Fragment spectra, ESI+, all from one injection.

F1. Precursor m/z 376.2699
m_z=106.0506 | relInt=1.00 | assignment=C3H8NO3+
m_z=340.2490 | relInt=0.47 | assignment=C19H34NO4+ loss of 2 H2O
m_z=120.0661 | relInt=0.39 | assignment=C4H10NO3+
m_z=60.0453 | relInt=0.33 | assignment=C2H6NO+
m_z=358.2602 | relInt=0.18 | assignment=C19H36NO5+ loss of H2O
m_z=102.0554 | relInt=0.16 | assignment=C4H8NO2+
m_z=88.0399 | relInt=0.16 | assignment=C3H6NO2+
m_z=95.0861 | relInt=0.16 | assignment=C7H11+
m_z=109.1016 | relInt=0.16 | assignment=C8H13+
m_z=74.0607 | relInt=0.14 | assignment=C3H8NO+
m_z=341.2535 | relInt=0.13
m_z=137.0600 | relInt=0.12 | assignment=C8H9O2+
m_z=81.0705 | relInt=0.11 | assignment=C6H9+
m_z=67.0550 | relInt=0.10 | assignment=C5H7+
-> Likely formula C19H37NO6 ([M+H]+, ion C19H38NO6+). Elutes at 803 s.

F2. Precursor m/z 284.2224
m_z=81.0707 | relInt=1.00 | assignment=C6H9+
m_z=95.0863 | relInt=0.99 | assignment=C7H11+
m_z=284.2225 | relInt=0.58 | assignment=C16H30NO3+ precursor
m_z=67.0550 | relInt=0.56 | assignment=C5H7+
m_z=93.0706 | relInt=0.55 | assignment=C7H9+
m_z=121.1018 | relInt=0.53 | assignment=C9H13+
m_z=62.0609 | relInt=0.52 | assignment=C2H8NO+
m_z=102.0557 | relInt=0.47 | assignment=C4H8NO2+
m_z=107.0861 | relInt=0.46 | assignment=C8H11+
m_z=121.0655 | relInt=0.40 | assignment=C8H9O+
m_z=177.1643 | relInt=0.36 | assignment=C13H21+
m_z=109.1016 | relInt=0.35 | assignment=C8H13+
m_z=147.0447 | relInt=0.34
m_z=253.0868 | relInt=0.31
-> Ion formula C16H30NO3+; adduct and structure open. Elutes at 803 s.

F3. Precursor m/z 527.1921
m_z=107.0498 | relInt=1.00 | assignment=C7H7O+
m_z=259.0974 | relInt=0.27 | assignment=C15H15O4+
m_z=421.1503 | relInt=0.15
m_z=108.0531 | relInt=0.09
m_z=365.1393 | relInt=0.08 | assignment=C22H21O5+
m_z=241.0863 | relInt=0.08 | assignment=C15H13O3+
m_z=85.0292 | relInt=0.04 | assignment=C4H5O2+
m_z=422.1516 | relInt=0.04
m_z=271.0978 | relInt=0.04 | assignment=C16H15O4+
m_z=260.1004 | relInt=0.04
m_z=213.0916 | relInt=0.04 | assignment=C14H13O2+
m_z=366.1413 | relInt=0.03
m_z=227.0711 | relInt=0.03
m_z=84.0815 | relInt=0.03
-> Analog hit: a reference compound | COc1ccc(CCC(=O)c2c(O)cc(O)cc2OC2OC(CO)C(O)C(O)C2O)cc1 | [M+H]+ | delta +76.0313 | +C6H4. So [M+H]+ of C28H30O10. The link is tentative. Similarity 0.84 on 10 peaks. Elutes at 805 s.

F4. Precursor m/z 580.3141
m_z=127.0871 | relInt=1.00 | assignment=C6H11N2O+
m_z=155.0819 | relInt=0.89 | assignment=C7H11N2O2+
m_z=70.0659 | relInt=0.66 | assignment=C4H8N+
m_z=120.0814 | relInt=0.44 | assignment=C8H10N+
m_z=415.2354 | relInt=0.40 | assignment=C22H31N4O4+
m_z=580.3152 | relInt=0.30 | assignment=C31H42N5O6+ precursor
m_z=302.1508 | relInt=0.25 | assignment=C16H20N3O3+
m_z=387.2404 | relInt=0.24 | assignment=C21H31N4O3+
m_z=86.0972 | relInt=0.21 | assignment=C5H12N+
m_z=416.2391 | relInt=0.11
m_z=107.0497 | relInt=0.10 | assignment=C7H7O+
m_z=233.1656 | relInt=0.06 | assignment=C14H21N2O+
m_z=388.2434 | relInt=0.06
m_z=156.0851 | relInt=0.06
-> Likely formula C31H41N5O6 ([M+H]+, ion C31H42N5O6+). Likely class: Polypeptides. Elutes at 808 s.
Ranked candidates for C31H41N5O6 [M+H]+: 12% CCC(C)C(NC(=O)C(Cc1ccccc1)NC(=O)C1CCCN1C(=O)CN)C(=O)NC(Cc1ccccc1)C(=O)O (in silico); 88% other

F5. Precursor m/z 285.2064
m_z=81.0707 | relInt=1.00 | assignment=C6H9+
m_z=95.0863 | relInt=0.66 | assignment=C7H11+
m_z=109.1019 | relInt=0.51 | assignment=C8H13+
m_z=67.0551 | relInt=0.45 | assignment=C5H7+
m_z=209.0600 | relInt=0.37
m_z=203.1799 | relInt=0.34 | assignment=C15H23+ loss of CH6O4
m_z=119.0866 | relInt=0.28 | assignment=C9H11+
m_z=107.0863 | relInt=0.28 | assignment=C8H11+
m_z=121.1014 | relInt=0.26 | assignment=C9H13+
m_z=123.1170 | relInt=0.25 | assignment=C9H15+
m_z=249.1854 | relInt=0.24 | assignment=C16H25O2+ loss of 2 H2O
m_z=267.1957 | relInt=0.24
m_z=226.0872 | relInt=0.22
m_z=147.1170 | relInt=0.21 | assignment=C11H15+
-> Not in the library, but it fragments like a known compound (O=C(O)CCCCCCCCCCC(=O)CCCCC(=O)O) offset by -30.0106 = -CH2O. Likely C16H28O4, observed as [M+H]+. The scaffold is a hypothesis. Elutes at 808 s.

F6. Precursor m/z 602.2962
m_z=602.2947 | relInt=1.00 | assignment=C31H41N5NaO6+ precursor
m_z=342.1432 | relInt=0.50
m_z=455.2290 | relInt=0.21 | assignment=C22H32N4NaO5+
m_z=409.2216 | relInt=0.21 | assignment=C18H32N3NaO6+•
m_z=195.0747 | relInt=0.18 | assignment=C7H12N2NaO3+
m_z=343.1472 | relInt=0.14
m_z=137.0600 | relInt=0.10 | assignment=C8H9O2+
m_z=296.1370 | relInt=0.08 | assignment=C12H18N5O4+
m_z=456.2295 | relInt=0.04
m_z=359.1135 | relInt=0.04 | assignment=C18H16N4NaO3+
m_z=297.0760 | relInt=0.04 | assignment=C16H10N4NaO+
m_z=107.0492 | relInt=0.03 | assignment=C7H7O+
m_z=544.0640 | relInt=0.03
m_z=70.0659 | relInt=0.02 | assignment=C4H8N+
-> Likely formula C31H41N5O6 ([M+Na]+, ion C31H41N5NaO6+). Elutes at 810 s.

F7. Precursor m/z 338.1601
m_z=86.0972 | relInt=1.00 | assignment=C5H12N+
m_z=292.1551 | relInt=0.32 | assignment=C16H22NO4+ loss of CH2O2
m_z=132.1024 | relInt=0.24 | assignment=C6H14NO2+
m_z=177.0552 | relInt=0.22 | assignment=C10H9O3+
m_z=246.1495 | relInt=0.21 | assignment=C15H20NO2+ loss of C2H4O4
m_z=91.0548 | relInt=0.19 | assignment=C7H7+
m_z=161.0600 | relInt=0.17 | assignment=C10H9O2+
m_z=117.0705 | relInt=0.17 | assignment=C9H9+
m_z=338.1596 | relInt=0.17 | assignment=C17H24NO6+ precursor
m_z=145.0651 | relInt=0.17 | assignment=C10H9O+
m_z=69.0708 | relInt=0.13 | assignment=C5H9+
m_z=178.0869 | relInt=0.12 | assignment=C10H12NO2+
m_z=311.1288 | relInt=0.10
m_z=321.1713 | relInt=0.08
-> Likely formula C17H23NO6 ([M+H]+, ion C17H24NO6+). Elutes at 811 s.

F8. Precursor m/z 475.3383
m_z=120.0659 | relInt=1.00 | assignment=C4H10NO3+
m_z=74.0608 | relInt=0.61 | assignment=C3H8NO+
m_z=394.2610 | relInt=0.52 | assignment=C22H36NO5+ loss of C2H11NO2
m_z=430.2802 | relInt=0.51
m_z=412.2727 | relInt=0.46 | assignment=C22H38NO6+ loss of C2H9NO
m_z=102.0556 | relInt=0.46 | assignment=C4H8NO2+
m_z=107.0494 | relInt=0.36 | assignment=C7H7O+
m_z=459.2796 | relInt=0.30
m_z=89.0604 | relInt=0.30
m_z=167.0702 | relInt=0.15 | assignment=C9H11O3+
m_z=81.0704 | relInt=0.14 | assignment=C6H9+
m_z=93.0704 | relInt=0.14 | assignment=C7H9+
m_z=413.2758 | relInt=0.13
m_z=275.2023 | relInt=0.13
-> Likely formula C24H43NO7 ([M+NH4]+, ion C24H47N2O7+). Elutes at 812 s.

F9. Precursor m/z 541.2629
m_z=541.2635 | relInt=1.00 | assignment=C25H42NaO11+ precursor
m_z=303.0695 | relInt=0.35 | assignment=C10H16NaO9+
m_z=523.2532 | relInt=0.12 | assignment=C25H40NaO10+ loss of H2O
m_z=304.0732 | relInt=0.04
m_z=524.2568 | relInt=0.03
m_z=285.0581 | relInt=0.02
m_z=243.0487 | relInt=0.02 | assignment=C8H12NaO7+
m_z=279.1933 | relInt=0.02
m_z=441.2472 | relInt=0.01
m_z=137.0602 | relInt=0.01
m_z=203.0530 | relInt=0.01
m_z=523.1782 | relInt=0.01
-> Likely formula C25H42O11 ([M+Na]+, ion C25H42NaO11+). Elutes at 813 s.

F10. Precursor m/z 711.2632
m_z=711.2643 | relInt=1.00 | assignment=C35H44NaO14+ precursor
m_z=175.0370 | relInt=0.11 | assignment=C8H8NaO3+
m_z=513.1745 | relInt=0.06 | assignment=C25H30NaO10+
m_z=514.1807 | relInt=0.04
m_z=439.1389 | relInt=0.02 | assignment=C22H24NaO8+
m_z=453.1571 | relInt=0.02 | assignment=C25H25O8+
m_z=499.1561 | relInt=0.02
m_z=485.1793 | relInt=0.02 | assignment=C24H30NaO9+
m_z=483.1640 | relInt=0.02 | assignment=C24H28NaO9+
m_z=407.1458 | relInt=0.02
m_z=515.1873 | relInt=0.01
m_z=205.0489 | relInt=0.01 | assignment=C9H10NaO4+
m_z=440.1455 | relInt=0.01 | assignment=C22H25NaO8+•
m_z=495.1655 | relInt=0.01 | assignment=C25H28NaO9+
-> Likely formula C35H44O14 ([M+Na]+, ion C35H44NaO14+). Elutes at 813 s.

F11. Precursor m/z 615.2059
m_z=615.2066 | relInt=1.00 | assignment=C29H36NaO13+ precursor
m_z=107.0498 | relInt=0.63 | assignment=C7H7O+
m_z=247.0584 | relInt=0.36 | assignment=C11H12NaO5+
m_z=285.0954 | relInt=0.15 | assignment=C11H18NaO7+
m_z=97.0292 | relInt=0.06 | assignment=C5H5O2+
m_z=248.0612 | relInt=0.06
m_z=127.0396 | relInt=0.06 | assignment=C6H7O3+
m_z=85.0291 | relInt=0.05 | assignment=C4H5O2+
m_z=108.0529 | relInt=0.04
m_z=109.0290 | relInt=0.04 | assignment=C6H5O2+
m_z=81.0343 | relInt=0.04 | assignment=C5H5O+
m_z=83.0498 | relInt=0.04 | assignment=C5H7O+
m_z=509.1649 | relInt=0.03 | assignment=C22H30NaO12+
m_z=187.0611 | relInt=0.02
-> Likely formula C29H36O13 ([M+Na]+, ion C29H36NaO13+). Elutes at 814 s.

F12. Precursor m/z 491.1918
m_z=167.0707 | relInt=1.00 | assignment=C9H11O3+
m_z=181.0501 | relInt=0.72 | assignment=C9H9O4+
m_z=191.0708 | relInt=0.65 | assignment=C11H11O3+
m_z=491.1926 | relInt=0.58 | assignment=C25H31O10+ precursor
m_z=173.0601 | relInt=0.22 | assignment=C11H9O2+
m_z=163.0757 | relInt=0.19 | assignment=C10H11O2+
m_z=131.0496 | relInt=0.16 | assignment=C9H7O+
m_z=168.0743 | relInt=0.15
m_z=107.0497 | relInt=0.13 | assignment=C7H7O+
m_z=103.0547 | relInt=0.10 | assignment=C8H7+
m_z=192.0740 | relInt=0.09
m_z=182.0537 | relInt=0.09
m_z=148.0521 | relInt=0.08
m_z=255.0865 | relInt=0.08
-> Ion formula C25H31O10+; adduct and structure open. Elutes at 814 s.

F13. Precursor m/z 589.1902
m_z=589.1904 | relInt=1.00 | assignment=C27H34NaO13+ precursor
m_z=347.0960 | relInt=0.45 | assignment=C12H20NaO10+
m_z=348.0983 | relInt=0.06
m_z=185.0428 | relInt=0.06 | assignment=C6H10NaO5+
m_z=427.1377 | relInt=0.04 | assignment=C21H24NaO8+
m_z=203.0532 | relInt=0.04 | assignment=C6H12NaO6+
m_z=331.0993 | relInt=0.01
m_z=201.0371 | relInt=0.01
m_z=259.0823 | relInt=0.01
m_z=324.8736 | relInt=0.01
m_z=137.0604 | relInt=0.01
m_z=387.9253 | relInt=0.01
m_z=161.8679 | relInt=0.01
m_z=127.0392 | relInt=0.01
-> Likely formula C27H34O13 ([M+Na]+, ion C27H34NaO13+). Elutes at 814 s.

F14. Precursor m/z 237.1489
m_z=237.1490 | relInt=1.00 | assignment=C14H21O3+ precursor
m_z=159.1173 | relInt=0.21 | assignment=C12H15+ loss of C2H6O3
m_z=181.0865 | relInt=0.14 | assignment=C10H13O3+ loss of C4H8
m_z=163.0757 | relInt=0.09 | assignment=C10H11O2+ loss of C4H10O
m_z=219.1384 | relInt=0.08 | assignment=C14H19O2+ loss of H2O
m_z=93.0706 | relInt=0.08 | assignment=C7H9+
m_z=137.0602 | relInt=0.08 | assignment=C8H9O2+
m_z=109.0655 | relInt=0.07 | assignment=C7H9O+
m_z=81.0707 | relInt=0.07 | assignment=C6H9+
m_z=177.1280 | relInt=0.07 | assignment=C12H17O+ loss of C2H4O2
m_z=121.0654 | relInt=0.07 | assignment=C8H9O+
m_z=135.0809 | relInt=0.07 | assignment=C9H11O+
m_z=95.0499 | relInt=0.07 | assignment=C6H7O+
m_z=107.0862 | relInt=0.05 | assignment=C8H11+
-> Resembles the [M+H-H2O]+ spectrum of 5-(6-Methyl-6-hydroxyheptyl)furan-2(5H)-one (CC(C)(O)CCCCCC1C=CC(=O)O1, m/z 195.1380); the precursor differs by +C2H2O. That gives C14H21O3+. The formula is firmer than the structure. Elutes at 817 s.

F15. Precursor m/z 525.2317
m_z=525.2325 | relInt=1.00 | assignment=C24H38NaO11+ precursor
m_z=481.2425 | relInt=0.21 | assignment=C23H38NaO9+ loss of CO2
m_z=463.2315 | relInt=0.10 | assignment=C23H36NaO8+ loss of CH2O3
m_z=507.2219 | relInt=0.09 | assignment=C24H36NaO10+ loss of H2O
m_z=277.1783 | relInt=0.08 | assignment=C15H26NaO3+
m_z=439.2321 | relInt=0.07 | assignment=C21H36NaO8+ loss of C3H2O3
m_z=482.2458 | relInt=0.07
m_z=508.2254 | relInt=0.03
m_z=464.2351 | relInt=0.03
m_z=421.2210 | relInt=0.03 | assignment=C21H34NaO7+
m_z=440.2363 | relInt=0.02
m_z=289.0546 | relInt=0.02 | assignment=C9H14NaO9+
m_z=278.1821 | relInt=0.02
m_z=259.1674 | relInt=0.02 | assignment=C15H24NaO2+
-> Likely formula C24H38O11 ([M+Na]+, ion C24H38NaO11+). Elutes at 817 s.

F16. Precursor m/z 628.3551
m_z=269.2120 | relInt=1.00 | assignment=C16H29O3+
m_z=287.2225 | relInt=0.59 | assignment=C16H31O4+
m_z=205.1953 | relInt=0.49 | assignment=C15H25+
m_z=223.2063 | relInt=0.48 | assignment=C15H27O+
m_z=121.1018 | relInt=0.38 | assignment=C9H13+
m_z=81.0706 | relInt=0.38 | assignment=C6H9+
m_z=181.0500 | relInt=0.38 | assignment=C9H9O4+
m_z=95.0862 | relInt=0.29 | assignment=C7H11+
m_z=135.1174 | relInt=0.27 | assignment=C10H15+
m_z=109.1020 | relInt=0.25 | assignment=C8H13+
m_z=251.2007 | relInt=0.21
m_z=85.0290 | relInt=0.18 | assignment=C4H5O2+
m_z=270.2157 | relInt=0.17
m_z=123.1172 | relInt=0.17 | assignment=C9H15+
-> Likely formula C28H50O14 ([M+NH4]+, ion C28H54NO14+). Elutes at 818 s.
Ranked candidates for C28H50O14 [M+NH4]+: 9% O=C(CCCCCCCCCCCCCCC(=O)OC1OC(CO)C(O)C(O)C1O)OC1OC(CO)C(O)C(O)C1O (in silico); 3% O=C(O)CCCCCCCCCCCCCCC(=O)OC1OC(CO)C(O)C(O)C1OC1OC(CO)C(O)C(O)C1O (in silico); 88% other

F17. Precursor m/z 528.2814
m_z=257.1906 | relInt=1.00 | assignment=C18H25O+
m_z=331.1916 | relInt=0.77 | assignment=C20H27O4+
m_z=349.2019 | relInt=0.53 | assignment=C20H29O5+
m_z=303.1961 | relInt=0.35 | assignment=C19H27O3+
m_z=285.1859 | relInt=0.29 | assignment=C19H25O2+
m_z=239.1802 | relInt=0.29 | assignment=C18H23+
m_z=258.1940 | relInt=0.20
m_z=332.1941 | relInt=0.17
m_z=350.2056 | relInt=0.12
m_z=304.1993 | relInt=0.08
m_z=240.1835 | relInt=0.08
m_z=229.1597 | relInt=0.08 | assignment=C16H21O+
m_z=161.1329 | relInt=0.07 | assignment=C12H17+
m_z=72.0816 | relInt=0.07
-> Likely formula C26H38O10 ([M+NH4]+, ion C26H42NO10+). Elutes at 820 s.

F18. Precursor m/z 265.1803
m_z=95.0862 | relInt=1.00 | assignment=C7H11+
m_z=81.0706 | relInt=0.94 | assignment=C6H9+
m_z=265.1806 | relInt=0.73 | assignment=C16H25O3+ precursor
m_z=109.1017 | relInt=0.58 | assignment=C8H13+
m_z=67.0551 | relInt=0.51 | assignment=C5H7+
m_z=121.1017 | relInt=0.44 | assignment=C9H13+
m_z=93.0706 | relInt=0.42 | assignment=C7H9+
m_z=79.0550 | relInt=0.35 | assignment=C6H7+
m_z=135.1172 | relInt=0.31 | assignment=C10H15+
m_z=107.0861 | relInt=0.29 | assignment=C8H11+
m_z=247.1705 | relInt=0.29 | assignment=C16H23O2+ loss of H2O
m_z=69.0707 | relInt=0.27 | assignment=C5H9+
m_z=123.1173 | relInt=0.27 | assignment=C9H15+
m_z=91.0552 | relInt=0.26 | assignment=C7H7+
-> Ion formula C16H25O3+; adduct and structure open. Elutes at 821 s.

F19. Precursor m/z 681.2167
m_z=681.2172 | relInt=1.00 | assignment=C33H38NaO14+ precursor
m_z=456.1407 | relInt=0.11 | assignment=C22H25NaO9+•
m_z=230.0555 | relInt=0.10 | assignment=C11H11NaO4+•
m_z=441.1160 | relInt=0.05
m_z=457.1452 | relInt=0.04
m_z=455.1308 | relInt=0.04
m_z=231.0628 | relInt=0.03
m_z=203.0320 | relInt=0.03 | assignment=C9H8NaO4+
m_z=204.0396 | relInt=0.03 | assignment=C9H9NaO4+•
m_z=427.1386 | relInt=0.02 | assignment=C21H24NaO8+
m_z=423.1058 | relInt=0.02
m_z=275.0902 | relInt=0.02 | assignment=C13H16NaO5+
m_z=205.0477 | relInt=0.02 | assignment=C9H10NaO4+
m_z=437.1223 | relInt=0.02 | assignment=C22H22NaO8+
-> Likely formula C33H38O14 ([M+Na]+, ion C33H38NaO14+). Elutes at 823 s.

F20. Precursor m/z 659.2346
m_z=181.0501 | relInt=1.00 | assignment=C9H9O4+
m_z=235.0971 | relInt=0.88 | assignment=C13H15O4+
m_z=175.0759 | relInt=0.30 | assignment=C11H11O2+
m_z=415.1402 | relInt=0.27 | assignment=C22H23O8+
m_z=167.0710 | relInt=0.25 | assignment=C9H11O3+
m_z=147.0809 | relInt=0.15 | assignment=C10H11O+
m_z=433.1510 | relInt=0.13 | assignment=C22H25O9+
m_z=107.0499 | relInt=0.13 | assignment=C7H7O+
m_z=203.0709 | relInt=0.11 | assignment=C12H11O3+
m_z=236.1010 | relInt=0.11
m_z=416.1436 | relInt=0.10
m_z=182.0536 | relInt=0.08
m_z=137.0603 | relInt=0.05 | assignment=C8H9O2+
m_z=195.0653 | relInt=0.05 | assignment=C10H11O4+
-> Likely formula C33H38O14 ([M+H]+, ion C33H39O14+). Elutes at 823 s.

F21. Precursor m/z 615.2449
m_z=191.0708 | relInt=1.00 | assignment=C11H11O3+
m_z=131.0497 | relInt=0.16 | assignment=C9H7O+
m_z=163.0758 | relInt=0.15 | assignment=C10H11O2+
m_z=221.0813 | relInt=0.14 | assignment=C12H13O4+
m_z=181.0500 | relInt=0.13 | assignment=C9H9O4+
m_z=615.2378 | relInt=0.13
m_z=192.0742 | relInt=0.13
m_z=103.0550 | relInt=0.10 | assignment=C8H7+
m_z=148.0524 | relInt=0.06
m_z=167.0705 | relInt=0.06 | assignment=C9H11O3+
m_z=137.0601 | relInt=0.06 | assignment=C8H9O2+
m_z=147.0446 | relInt=0.05 | assignment=C9H7O2+
m_z=177.0552 | relInt=0.05 | assignment=C10H9O3+
m_z=209.0810 | relInt=0.05 | assignment=C11H13O4+
-> Likely formula C32H38O12 ([M+H]+, ion C32H39O12+). Likely class: Furanoid lignans. Elutes at 824 s.
Ranked candidates for C32H38O12 [M+H]+: 18% buddlenol C, COc1cc(C(O)C(CO)Oc2c(OC)cc(C3OCC4C(c5cc(OC)c(O)c(OC)c5)OCC34)cc2OC)ccc1O; 82% other

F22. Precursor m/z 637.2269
m_z=637.2254 | relInt=1.00 | assignment=C32H38NaO12+ precursor
m_z=189.0529 | relInt=0.37 | assignment=C9H10NaO3+
m_z=107.0497 | relInt=0.17 | assignment=C7H7O+
m_z=167.0703 | relInt=0.08 | assignment=C9H11O3+
m_z=137.0599 | relInt=0.07 | assignment=C8H9O2+
m_z=412.1507 | relInt=0.06 | assignment=C21H25NaO7+•
m_z=555.7580 | relInt=0.05
m_z=156.2040 | relInt=0.05
m_z=192.0486 | relInt=0.04
m_z=302.3552 | relInt=0.04
m_z=245.0279 | relInt=0.04 | assignment=C7H10NaO8+
m_z=177.7845 | relInt=0.04
m_z=113.0881 | relInt=0.04
-> Likely formula C32H38O12 ([M+Na]+, ion C32H38NaO12+). Another ion of the same compound would help confirm this. Elutes at 825 s.

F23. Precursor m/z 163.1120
m_z=163.1122 | relInt=1.00 | assignment=C11H15O+ precursor
m_z=145.1017 | relInt=0.59 | assignment=C11H13+ loss of H2O
m_z=93.0706 | relInt=0.57 | assignment=C7H9+ loss of C4H6O
m_z=107.0862 | relInt=0.43 | assignment=C8H11+ loss of C3H4O
m_z=79.0551 | relInt=0.40 | assignment=C6H7+ loss of C5H8O
m_z=135.1173 | relInt=0.35 | assignment=C10H15+ loss of CO
m_z=117.0704 | relInt=0.28 | assignment=C9H9+ loss of C2H6O
m_z=105.0706 | relInt=0.26 | assignment=C8H9+ loss of C3H6O
m_z=131.0497 | relInt=0.26
m_z=107.0499 | relInt=0.22 | assignment=C7H7O+ loss of C4H8
m_z=95.0863 | relInt=0.21 | assignment=C7H11+ loss of C4H4O
m_z=119.0862 | relInt=0.20 | assignment=C9H11+ loss of C2H4O
m_z=121.0654 | relInt=0.19 | assignment=C8H9O+ loss of C3H6
m_z=103.0550 | relInt=0.18 | assignment=C8H7+ loss of C3H8O
-> Ion formula C11H15O+; adduct and structure open. Elutes at 826 s.

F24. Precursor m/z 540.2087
m_z=151.0758 | relInt=1.00 | assignment=C9H11O2+
m_z=275.1288 | relInt=0.68 | assignment=C16H19O4+
m_z=137.0602 | relInt=0.63 | assignment=C8H9O2+
m_z=299.1290 | relInt=0.33 | assignment=C18H19O4+
m_z=341.1372 | relInt=0.18
m_z=317.1388 | relInt=0.18
m_z=85.0291 | relInt=0.15 | assignment=C4H5O2+
m_z=276.1323 | relInt=0.14
m_z=127.0396 | relInt=0.12 | assignment=C6H7O3+
m_z=175.0757 | relInt=0.12 | assignment=C11H11O2+
m_z=152.0787 | relInt=0.06
m_z=379.2457 | relInt=0.06
m_z=365.1393 | relInt=0.06 | assignment=C22H21O5+
m_z=383.1506 | relInt=0.05 | assignment=C22H23O6+
-> Likely formula C25H30O12 ([M+NH4]+, ion C25H34NO12+). Elutes at 829 s.

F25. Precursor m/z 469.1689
m_z=469.1715 | relInt=1.00 | assignment=C20H30NaO11+ precursor
m_z=221.1156 | relInt=0.16 | assignment=C11H18NaO3+
m_z=425.1797 | relInt=0.10 | assignment=C19H30NaO9+ loss of CO2
m_z=203.1805 | relInt=0.04 | assignment=C15H23+
m_z=383.1684 | relInt=0.04
m_z=107.0498 | relInt=0.03 | assignment=C7H7O+
m_z=95.0866 | relInt=0.01 | assignment=C7H11+
m_z=126.0561 | relInt=0.01
m_z=426.1870 | relInt=0.01
m_z=289.0534 | relInt=0.01
m_z=139.0854 | relInt=0.01
m_z=85.0295 | relInt=0.01 | assignment=C4H5O2+
m_z=222.1189 | relInt=0.01
m_z=145.1024 | relInt=0.01 | assignment=C11H13+
-> Likely formula C20H30O11 ([M+Na]+, ion C20H30NaO11+). Elutes at 829 s.

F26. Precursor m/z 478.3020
m_z=203.1799 | relInt=1.00 | assignment=C15H23+
m_z=150.0779 | relInt=0.66 | assignment=C5H12NO4+
m_z=205.0713 | relInt=0.57 | assignment=C8H13O6+
m_z=221.1906 | relInt=0.54 | assignment=C15H25O+
m_z=478.3059 | relInt=0.47 | assignment=C23H44NO9+ precursor
m_z=127.0393 | relInt=0.39 | assignment=C6H7O3+
m_z=135.1175 | relInt=0.33 | assignment=C10H15+
m_z=85.0293 | relInt=0.29 | assignment=C4H5O2+
m_z=109.0288 | relInt=0.28 | assignment=C6H5O2+
m_z=332.2204 | relInt=0.27
m_z=81.0705 | relInt=0.26 | assignment=C6H9+
m_z=351.2147 | relInt=0.21
m_z=187.0604 | relInt=0.20 | assignment=C8H11O5+
m_z=119.0859 | relInt=0.19 | assignment=C9H11+
-> Ion formula C23H44NO9+; adduct and structure open. Elutes at 831 s.

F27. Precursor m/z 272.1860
m_z=95.0863 | relInt=1.00 | assignment=C7H11+
m_z=81.0707 | relInt=0.95 | assignment=C6H9+
m_z=145.1014 | relInt=0.91 | assignment=C11H13+
m_z=93.0704 | relInt=0.75 | assignment=C7H9+
m_z=67.0548 | relInt=0.71 | assignment=C5H7+
m_z=107.0859 | relInt=0.60 | assignment=C8H11+
m_z=69.0706 | relInt=0.59 | assignment=C5H9+
m_z=119.0858 | relInt=0.58 | assignment=C9H11+
m_z=131.0861 | relInt=0.57 | assignment=C10H11+
m_z=91.0549 | relInt=0.57 | assignment=C7H7+
m_z=105.0702 | relInt=0.55 | assignment=C8H9+
m_z=99.0446 | relInt=0.50 | assignment=C5H7O2+
m_z=79.0549 | relInt=0.33 | assignment=C6H7+
m_z=135.1173 | relInt=0.30 | assignment=C10H15+
-> Ion formula C14H26NO4+; adduct and structure open. Elutes at 833 s.

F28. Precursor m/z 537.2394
m_z=107.0497 | relInt=1.00 | assignment=C7H7O+
m_z=308.1284 | relInt=0.24
m_z=537.2405 | relInt=0.23 | assignment=C33H33N2O5+ precursor
m_z=414.1716 | relInt=0.20 | assignment=C26H24NO4+
m_z=177.0549 | relInt=0.19 | assignment=C10H9O3+
m_z=202.0872 | relInt=0.13 | assignment=C12H12NO2+
m_z=167.0708 | relInt=0.12 | assignment=C9H11O3+
m_z=431.1970 | relInt=0.12
m_z=145.0285 | relInt=0.11 | assignment=C9H5O2+
m_z=255.1602 | relInt=0.09 | assignment=C14H23O4+
m_z=137.0601 | relInt=0.06 | assignment=C8H9O2+
m_z=331.2471 | relInt=0.06
m_z=108.0529 | relInt=0.06
m_z=237.1493 | relInt=0.06 | assignment=C14H21O3+
-> Likely formula C33H32N2O5 ([M+H]+, ion C33H33N2O5+). Elutes at 834 s.

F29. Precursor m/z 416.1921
m_z=195.1021 | relInt=1.00 | assignment=C11H15O3+
m_z=109.0290 | relInt=0.47 | assignment=C6H5O2+
m_z=127.0395 | relInt=0.47 | assignment=C6H7O3+
m_z=205.0712 | relInt=0.44 | assignment=C8H13O6+
m_z=85.0292 | relInt=0.41 | assignment=C4H5O2+
m_z=81.0342 | relInt=0.37 | assignment=C5H5O+
m_z=187.0607 | relInt=0.37 | assignment=C8H11O5+
m_z=69.0343 | relInt=0.30 | assignment=C4H5O+
m_z=108.0450 | relInt=0.23
m_z=154.0627 | relInt=0.22 | assignment=C8H10O3+•
m_z=163.0756 | relInt=0.21 | assignment=C10H11O2+
m_z=97.0291 | relInt=0.19 | assignment=C5H5O2+
m_z=204.0873 | relInt=0.13 | assignment=C8H14NO5+
m_z=145.0499 | relInt=0.11 | assignment=C6H9O4+
-> Ion formula C19H30NO9+; adduct and structure open. Elutes at 835 s.

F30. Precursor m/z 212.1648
m_z=88.0764 | relInt=1.00 | assignment=C4H10NO+
m_z=212.1645 | relInt=0.93 | assignment=C12H22NO2+ precursor
m_z=149.1329 | relInt=0.49 | assignment=C11H17+ loss of CH5NO2
m_z=166.1595 | relInt=0.46 | assignment=C11H20N+ loss of CH2O2
m_z=83.0863 | relInt=0.45 | assignment=C6H11+
m_z=81.0707 | relInt=0.40 | assignment=C6H9+
m_z=69.0707 | relInt=0.40 | assignment=C5H9+
m_z=93.0706 | relInt=0.29 | assignment=C7H9+
m_z=107.0861 | relInt=0.27 | assignment=C8H11+
m_z=91.0550 | relInt=0.26 | assignment=C7H7+
m_z=98.0607 | relInt=0.25 | assignment=C5H8NO+
m_z=67.0550 | relInt=0.25 | assignment=C5H7+
m_z=95.0862 | relInt=0.23 | assignment=C7H11+
m_z=195.1139 | relInt=0.21
-> Ion formula C12H22NO2+; adduct and structure open. Elutes at 837 s.

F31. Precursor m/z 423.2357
m_z=423.2365 | relInt=1.00 | assignment=C21H36NaO7+ precursor
m_z=203.0531 | relInt=0.30 | assignment=C6H12NaO6+
m_z=201.0371 | relInt=0.04 | assignment=C6H10NaO6+
m_z=204.0567 | relInt=0.03
m_z=93.0703 | relInt=0.01
-> Likely formula C21H36O7 ([M+Na]+, ion C21H36NaO7+). Elutes at 837 s.
Ranked candidates for C21H36O7 [M+Na]+: 10% C=CC(C)(CCC=C(C)C(O)CC=C(C)C)OC1OC(CO)C(O)C(O)C1O; 90% other

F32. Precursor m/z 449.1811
m_z=431.1716 | relInt=1.00 | assignment=C23H27O8+ loss of H2O
m_z=181.0501 | relInt=0.72 | assignment=C9H9O4+
m_z=233.0816 | relInt=0.57 | assignment=C13H13O4+
m_z=167.0707 | relInt=0.51 | assignment=C9H11O3+
m_z=432.1779 | relInt=0.29
m_z=137.0602 | relInt=0.24 | assignment=C8H9O2+
m_z=107.0495 | relInt=0.18 | assignment=C7H7O+
m_z=401.1606 | relInt=0.16 | assignment=C22H25O7+ loss of CH4O2
m_z=181.0868 | relInt=0.16 | assignment=C10H13O3+
m_z=166.0629 | relInt=0.16 | assignment=C9H10O3+•
m_z=235.0973 | relInt=0.15 | assignment=C13H15O4+
m_z=145.0651 | relInt=0.12 | assignment=C10H9O+
m_z=263.0929 | relInt=0.11 | assignment=C14H15O5+
m_z=218.0585 | relInt=0.11 | assignment=C12H10O4+•
-> Likely formula C23H28O9 ([M+H]+, ion C23H29O9+). Elutes at 838 s.

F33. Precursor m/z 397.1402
m_z=107.0498 | relInt=1.00 | assignment=C7H7O+
m_z=291.0982 | relInt=0.62 | assignment=C14H15N2O5+
m_z=245.0927 | relInt=0.31 | assignment=C13H13N2O3+
m_z=130.0656 | relInt=0.22 | assignment=C9H8N+
m_z=159.0921 | relInt=0.22 | assignment=C10H11N2+
m_z=227.0820 | relInt=0.20 | assignment=C13H11N2O2+
m_z=188.0712 | relInt=0.14 | assignment=C11H10NO2+
m_z=273.0878 | relInt=0.12 | assignment=C14H13N2O4+
m_z=292.1012 | relInt=0.11
m_z=185.0711 | relInt=0.10 | assignment=C11H9N2O+
m_z=108.0532 | relInt=0.09
m_z=380.2432 | relInt=0.09
m_z=236.1073 | relInt=0.08 | assignment=C16H14NO+
m_z=125.0966 | relInt=0.08 | assignment=C8H13O+
-> Likely formula C21H20N2O6 ([M+H]+, ion C21H21N2O6+). Elutes at 840 s.

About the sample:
Organism or sample type: Cyrtopodium glutiniferum
Instrument: Q Exactive Plus
Preparation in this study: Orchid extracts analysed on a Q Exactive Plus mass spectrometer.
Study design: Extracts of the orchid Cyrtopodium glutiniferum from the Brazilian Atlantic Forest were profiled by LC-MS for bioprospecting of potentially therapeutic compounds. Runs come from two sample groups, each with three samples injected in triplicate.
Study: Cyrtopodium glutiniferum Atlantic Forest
